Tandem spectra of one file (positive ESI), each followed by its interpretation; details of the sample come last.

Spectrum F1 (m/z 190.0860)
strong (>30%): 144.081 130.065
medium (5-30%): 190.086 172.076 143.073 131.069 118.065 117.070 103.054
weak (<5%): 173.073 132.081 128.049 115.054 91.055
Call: Likely formula C11H11NO2 ([M+H]+, ion C11H12NO2+). Likely class: Indoles and derivatives. RT 63 s.
Fragment ions: 103.054 C8H7+ (loss of C3H5NO2); 115.054 C9H7+ (loss of C2H5NO2); 117.070 C9H9+ (loss of C2H3NO2); 118.065 C8H8N+ (loss of C3H4O2); 130.065 C9H8N+ (loss of C2H4O2); 143.073 C10H9N+•; 144.081 C10H10N+ (loss of CH2O2); 172.076 C11H10NO+ (loss of H2O); 190.086 precursor
Possible structures for C11H11NO2 [M+H]+ (probability): 2-hydroxy-3-(1H-indol-3-yl)propanal, O=CC(O)Cc1c[nH]c2ccccc12: 0.25; 2-hydroxy-3-(1H-indol-2-yl)propanal, O=CC(O)Cc1cc2ccccc2[nH]1: 0.05; something else: 0.70

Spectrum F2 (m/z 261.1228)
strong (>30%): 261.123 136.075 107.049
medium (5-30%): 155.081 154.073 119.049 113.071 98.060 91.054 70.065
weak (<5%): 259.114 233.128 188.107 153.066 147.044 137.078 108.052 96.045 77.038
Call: [M+H]+ of cyclo(tyrosyl-prolyl) (C14H16N2O3); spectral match. c1(O)ccc(CC2N=C(O)C3CCCN3C2=O)cc1. (Organic acids and derivatives > Carboxylic acids and derivatives). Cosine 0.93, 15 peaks. RT 64 s.
Fragment ions: 70.065 C4H8N+ pyrrolinium (proline/pyrrolidine immonium); 91.054 C7H7+ benzyl/tropylium; 98.060 C5H8NO+ (loss of C9H9NO2); 107.049 C7H7O+ hydroxybenzyl; 113.071 C5H9N2O+ (loss of C9H8O2); 119.049 C8H7O+ (loss of C6H10N2O2); 136.075 C8H10NO+ tyrosine immonium; 147.044 C9H7O2+ (loss of C5H10N2O); 153.066 C7H9N2O2+ (piece *C1N=C(O)C2CCCN2C1=O); 154.073 C7H10N2O2+•; 155.081 C7H11N2O2+ (piece *C1N=C(O)C2CCCN2C1=O); 188.107 C12H14NO+ (loss of C2H3NO2); 233.128 C13H17N2O2+ (loss of CO); 261.123 precursor

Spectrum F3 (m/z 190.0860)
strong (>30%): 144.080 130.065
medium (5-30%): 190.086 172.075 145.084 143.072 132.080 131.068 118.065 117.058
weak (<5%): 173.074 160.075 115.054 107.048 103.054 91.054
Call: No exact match. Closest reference: Indolelactic acid, O=C(O)C(O)Cc1c[nH]c2ccccc12 ([M+H]+ 206.0812), shifted by -15.9949 (-O). (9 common, 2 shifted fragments) Likely C11H11NO2, observed as [M+H]+. Most simply one oxygen fewer (a deoxy form), position undetermined. Treat the relationship as a lead only. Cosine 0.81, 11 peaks. RT 65 s.
Fragment ions: 91.054 C7H7+ (loss of C4H5NO2); 103.054 C8H7+ (loss of C3H5NO2); 115.054 C9H7+ (loss of C2H5NO2); 118.065 C8H8N+ (loss of C3H4O2); 130.065 C9H8N+ (loss of C2H4O2); 132.080 C9H10N+ (loss of C2H2O2); 143.072 C10H9N+•; 144.080 C10H10N+ (loss of CH2O2); 160.075 C10H10NO+ (loss of CH2O); 172.075 C11H10NO+ (loss of H2O); 190.086 precursor

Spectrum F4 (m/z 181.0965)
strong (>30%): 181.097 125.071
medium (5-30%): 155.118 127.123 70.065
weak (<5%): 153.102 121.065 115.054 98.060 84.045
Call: Composition C9H13N2O2+; not identified further. Possibly formed in the source. RT 66 s.
Fragment ions: 70.065 C4H8N+ (loss of C5H5NO2); 84.045 C4H6NO+ (loss of C5H7NO); 98.060 C5H8NO+ (loss of C4H5NO); 121.065 C8H9O+ (loss of CH4N2O); 125.071 C6H9N2O+ (loss of C3H4O); 153.102 C8H13N2O+ (loss of CO); 181.097 precursor

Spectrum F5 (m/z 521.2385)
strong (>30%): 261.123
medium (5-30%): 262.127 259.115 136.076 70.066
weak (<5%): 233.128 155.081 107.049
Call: Composition C28H33N4O6+; not identified further. Likely class: Carboxylic acids and derivatives. RT 66 s.
Fragment ions: 70.066 C4H8N+; 136.076 C8H10NO+; 155.081 C7H11N2O2+; 261.123 C14H17N2O3+

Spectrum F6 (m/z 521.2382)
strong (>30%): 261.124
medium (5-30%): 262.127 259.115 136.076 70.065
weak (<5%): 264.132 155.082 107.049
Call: Composition C28H33N4O6+; not identified further. RT 67 s.
Fragment ions: 70.065 C4H8N+; 136.076 C8H10NO+; 155.082 C7H11N2O2+; 261.124 C14H17N2O3+

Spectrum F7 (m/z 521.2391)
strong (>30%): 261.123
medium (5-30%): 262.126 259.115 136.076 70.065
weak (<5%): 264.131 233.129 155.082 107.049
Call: Composition C28H33N4O6+; not identified further. Likely class: Carboxylic acids and derivatives. RT 68 s.
Fragment ions: 70.065 C4H8N+; 107.049 C7H7O+; 136.076 C8H10NO+; 155.082 C7H11N2O2+; 259.115 C10H17N3O5+•; 261.123 C14H17N2O3+

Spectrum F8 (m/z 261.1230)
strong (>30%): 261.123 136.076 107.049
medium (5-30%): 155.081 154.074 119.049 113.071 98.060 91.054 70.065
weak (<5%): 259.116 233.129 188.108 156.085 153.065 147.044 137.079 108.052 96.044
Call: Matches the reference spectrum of cyclo(tyrosyl-prolyl). Formula C14H16N2O3, ion [M+H]+, structure O=C1C(Cc2ccc(O)cc2)N=C(O)C2CCCN12. Class: Carboxylic acids and derivatives. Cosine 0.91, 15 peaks. RT 77 s.
Fragment ions: 70.065 C4H8N+ pyrrolinium (proline/pyrrolidine immonium); 91.054 C7H7+ benzyl/tropylium; 98.060 C5H8NO+ (loss of C9H9NO2); 107.049 C7H7O+ hydroxybenzyl; 113.071 C5H9N2O+ (loss of C9H8O2); 119.049 C8H7O+ (loss of C6H10N2O2); 136.076 C8H10NO+ tyrosine immonium; 147.044 C9H7O2+ (loss of C5H10N2O); 153.065 C7H9N2O2+ (piece *C1N=C(O)C2CCCN2C1=O); 154.074 C7H10N2O2+•; 155.081 C7H11N2O2+ (piece *C1N=C(O)C2CCCN2C1=O); 188.108 C12H14NO+ (loss of C2H3NO2); 233.129 C13H17N2O2+ (loss of CO); 261.123 precursor

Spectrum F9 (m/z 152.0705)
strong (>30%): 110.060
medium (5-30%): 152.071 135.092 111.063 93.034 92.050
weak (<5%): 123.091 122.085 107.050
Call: Acetaminophen, C8H9NO2, [M+H]+, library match (level 2). SMILES CC(=O)Nc1ccc(O)cc1 The spectrum does not separate it from 3-Acetamidophenol (CC(=O)Nc1cccc(O)c1). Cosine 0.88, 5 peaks. RT 77 s.
Fragment ions: 92.050 C6H6N+ (loss of C2H4O2); 93.034 C6H5O+ (loss of C2H5NO); 110.060 C6H8NO+ (loss of C2H2O); 152.071 precursor

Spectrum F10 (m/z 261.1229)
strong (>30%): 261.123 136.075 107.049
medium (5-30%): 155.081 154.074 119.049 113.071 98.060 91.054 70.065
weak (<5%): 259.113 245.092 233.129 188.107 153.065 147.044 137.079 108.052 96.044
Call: C14H16N2O3, seen as [M+H]+. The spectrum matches cyclo(tyrosyl-prolyl), O=C1C(Cc2ccc(O)cc2)N=C(O)C2CCCN12 (MSI level 2). No standard was run, so an isomer is possible. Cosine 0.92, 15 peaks. RT 78 s.
Fragment ions: 70.065 C4H8N+ pyrrolinium (proline/pyrrolidine immonium); 91.054 C7H7+ benzyl/tropylium; 98.060 C5H8NO+ (loss of C9H9NO2); 107.049 C7H7O+ hydroxybenzyl; 113.071 C5H9N2O+ (loss of C9H8O2); 119.049 C8H7O+ (loss of C6H10N2O2); 136.075 C8H10NO+ tyrosine immonium; 147.044 C9H7O2+ (loss of C5H10N2O); 153.065 C7H9N2O2+ (piece *C1N=C(O)C2CCCN2C1=O); 154.074 C7H10N2O2+•; 155.081 C7H11N2O2+ (piece *C1N=C(O)C2CCCN2C1=O); 188.107 C12H14NO+ (loss of C2H3NO2); 233.129 C13H17N2O2+ (loss of CO); 261.123 precursor

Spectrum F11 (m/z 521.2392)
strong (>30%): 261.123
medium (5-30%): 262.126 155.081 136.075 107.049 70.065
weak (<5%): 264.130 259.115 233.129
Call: Composition C28H33N4O6+; not identified further. Likely class: Carboxylic acids and derivatives. RT 81 s.
Fragment ions: 70.065 C4H8N+; 107.049 C7H7O+; 136.075 C8H10NO+; 155.081 C7H11N2O2+; 261.123 C14H17N2O3+

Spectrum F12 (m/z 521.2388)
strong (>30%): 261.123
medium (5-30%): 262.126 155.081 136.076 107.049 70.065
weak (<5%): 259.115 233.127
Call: Composition C28H33N4O6+; not identified further. Likely class: Carboxylic acids and derivatives. RT 82 s.
Fragment ions: 70.065 C4H8N+; 107.049 C7H7O+; 136.076 C8H10NO+; 155.081 C7H11N2O2+; 261.123 C14H17N2O3+

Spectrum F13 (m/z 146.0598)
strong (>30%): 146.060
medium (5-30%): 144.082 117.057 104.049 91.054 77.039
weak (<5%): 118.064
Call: Tentative: 4-Hydroxyquinoline (C9H7NO, [M+H]+), c1cccc2[nH]ccc(=O)c12, or a close isomer. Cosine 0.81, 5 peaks. RT 83 s.
Fragment ions: 77.039 C6H5+ (loss of C3H3NO); 91.054 C7H7+ (loss of C2HNO); 104.049 C7H6N+ (loss of C2H2O); 117.057 C8H7N+•; 118.064 C8H8N+ (loss of CO); 146.060 precursor

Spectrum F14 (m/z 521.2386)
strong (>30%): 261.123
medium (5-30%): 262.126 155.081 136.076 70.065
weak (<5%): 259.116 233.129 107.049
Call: Composition C28H33N4O6+; not identified further. Likely class: Carboxylic acids and derivatives. RT 84 s.
Fragment ions: 70.065 C4H8N+; 107.049 C7H7O+; 136.076 C8H10NO+; 155.081 C7H11N2O2+; 261.123 C14H17N2O3+

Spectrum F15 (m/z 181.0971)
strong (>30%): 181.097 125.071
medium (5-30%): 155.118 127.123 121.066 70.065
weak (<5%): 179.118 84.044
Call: Composition C9H13N2O2+; not identified further. RT 84 s.
Fragment ions: 70.065 C4H8N+ (loss of C5H5NO2); 84.044 C4H6NO+ (loss of C5H7NO); 121.066 C8H9O+ (loss of CH4N2O); 125.071 C6H9N2O+ (loss of C3H4O); 181.097 precursor

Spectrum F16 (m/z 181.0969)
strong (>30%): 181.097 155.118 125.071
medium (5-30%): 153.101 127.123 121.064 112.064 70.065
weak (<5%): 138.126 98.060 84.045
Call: Composition C9H13N2O2+; not identified further. RT 85 s.
Fragment ions: 70.065 C4H8N+ (loss of C5H5NO2); 84.045 C4H6NO+ (loss of C5H7NO); 98.060 C5H8NO+ (loss of C4H5NO); 121.064 C8H9O+ (loss of CH4N2O); 125.071 C6H9N2O+ (loss of C3H4O); 181.097 precursor

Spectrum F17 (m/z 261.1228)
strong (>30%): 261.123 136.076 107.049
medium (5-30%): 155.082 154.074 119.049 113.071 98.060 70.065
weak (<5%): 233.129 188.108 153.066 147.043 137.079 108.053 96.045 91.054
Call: [M+H]+, C14H16N2O3, O=C1C(Cc2ccc(O)cc2)N=C(O)C2CCCN12, cyclo(tyrosyl-prolyl) [level 2]. Belongs to Organic acids and derivatives / Carboxylic acids and derivatives. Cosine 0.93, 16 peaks. RT 89 s.
Fragment ions: 70.065 C4H8N+ pyrrolinium (proline/pyrrolidine immonium); 91.054 C7H7+ benzyl/tropylium; 98.060 C5H8NO+ (loss of C9H9NO2); 107.049 C7H7O+ hydroxybenzyl; 113.071 C5H9N2O+ (loss of C9H8O2); 119.049 C8H7O+ (loss of C6H10N2O2); 136.076 C8H10NO+ tyrosine immonium; 147.043 C9H7O2+ (loss of C5H10N2O); 153.066 C7H9N2O2+ (piece *C1N=C(O)C2CCCN2C1=O); 154.074 C7H10N2O2+•; 155.082 C7H11N2O2+ (piece *C1N=C(O)C2CCCN2C1=O); 188.108 C12H14NO+ (loss of C2H3NO2); 233.129 C13H17N2O2+ (loss of CO); 261.123 precursor

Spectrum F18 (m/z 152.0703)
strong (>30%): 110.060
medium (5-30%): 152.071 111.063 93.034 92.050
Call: Acetaminophen, C8H9NO2, [M+H]+, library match (level 2). SMILES c1cc(NC(C)=O)ccc1O Ambiguous: 3-Acetamidophenol (CC(=O)Nc1cccc(O)c1) fits too. Compound class: Benzenoids > Phenols. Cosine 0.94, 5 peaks. RT 90 s.
Fragment ions: 92.050 C6H6N+ (loss of C2H4O2); 93.034 C6H5O+ (loss of C2H5NO); 110.060 C6H8NO+ (loss of C2H2O); 152.071 precursor

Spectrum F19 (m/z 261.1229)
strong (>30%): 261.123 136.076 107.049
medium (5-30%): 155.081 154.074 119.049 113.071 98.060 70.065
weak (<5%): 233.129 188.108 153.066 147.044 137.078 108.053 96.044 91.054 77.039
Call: [M+H]+, C14H16N2O3, O=C1C(Cc2ccc(O)cc2)N=C(O)C2CCCN12, cyclo(tyrosyl-prolyl) [level 2]. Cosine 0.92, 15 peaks. RT 91 s.
Fragment ions: 70.065 C4H8N+ pyrrolinium (proline/pyrrolidine immonium); 91.054 C7H7+ benzyl/tropylium; 98.060 C5H8NO+ (loss of C9H9NO2); 107.049 C7H7O+ hydroxybenzyl; 113.071 C5H9N2O+ (loss of C9H8O2); 119.049 C8H7O+ (loss of C6H10N2O2); 136.076 C8H10NO+ tyrosine immonium; 147.044 C9H7O2+ (loss of C5H10N2O); 153.066 C7H9N2O2+ (piece *C1N=C(O)C2CCCN2C1=O); 154.074 C7H10N2O2+•; 155.081 C7H11N2O2+ (piece *C1N=C(O)C2CCCN2C1=O); 188.108 C12H14NO+ (loss of C2H3NO2); 233.129 C13H17N2O2+ (loss of CO); 261.123 precursor

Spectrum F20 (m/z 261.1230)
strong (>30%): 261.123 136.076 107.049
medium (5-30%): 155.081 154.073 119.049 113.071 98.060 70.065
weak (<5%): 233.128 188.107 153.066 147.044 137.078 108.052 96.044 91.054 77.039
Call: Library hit: cyclo(tyrosyl-prolyl); C14H16N2O3; [M+H]+; O=C1C(Cc2ccc(O)cc2)N=C(O)C2CCCN12. No standard was run, so an isomer is possible. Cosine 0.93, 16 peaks. RT 92 s.
Fragment ions: 70.065 C4H8N+ pyrrolinium (proline/pyrrolidine immonium); 91.054 C7H7+ benzyl/tropylium; 98.060 C5H8NO+ (loss of C9H9NO2); 107.049 C7H7O+ hydroxybenzyl; 113.071 C5H9N2O+ (loss of C9H8O2); 119.049 C8H7O+ (loss of C6H10N2O2); 136.076 C8H10NO+ tyrosine immonium; 147.044 C9H7O2+ (loss of C5H10N2O); 153.066 C7H9N2O2+ (piece *C1N=C(O)C2CCCN2C1=O); 154.073 C7H10N2O2+•; 155.081 C7H11N2O2+ (piece *C1N=C(O)C2CCCN2C1=O); 188.107 C12H14NO+ (loss of C2H3NO2); 233.128 C13H17N2O2+ (loss of CO); 261.123 precursor

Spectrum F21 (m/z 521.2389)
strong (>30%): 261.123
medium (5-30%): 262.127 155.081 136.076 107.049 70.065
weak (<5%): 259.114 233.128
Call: Composition C28H33N4O6+; not identified further. Likely class: Carboxylic acids and derivatives. RT 95 s.
Fragment ions: 70.065 C4H8N+; 107.049 C7H7O+; 136.076 C8H10NO+; 155.081 C7H11N2O2+; 261.123 C14H17N2O3+

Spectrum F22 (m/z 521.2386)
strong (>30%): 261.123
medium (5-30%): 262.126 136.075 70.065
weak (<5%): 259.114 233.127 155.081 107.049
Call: Composition C28H33N4O6+; not identified further. Likely class: Carboxylic acids and derivatives. RT 97 s.
Fragment ions: 70.065 C4H8N+; 107.049 C7H7O+; 136.075 C8H10NO+; 155.081 C7H11N2O2+; 261.123 C14H17N2O3+

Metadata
Organism: Burkholderia
Mass spectrometer: impact
Preparation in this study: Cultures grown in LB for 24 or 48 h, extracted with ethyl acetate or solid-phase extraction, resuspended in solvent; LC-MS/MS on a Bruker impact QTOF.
Medium: LB
Title: Burkholderia trimethoprim LB
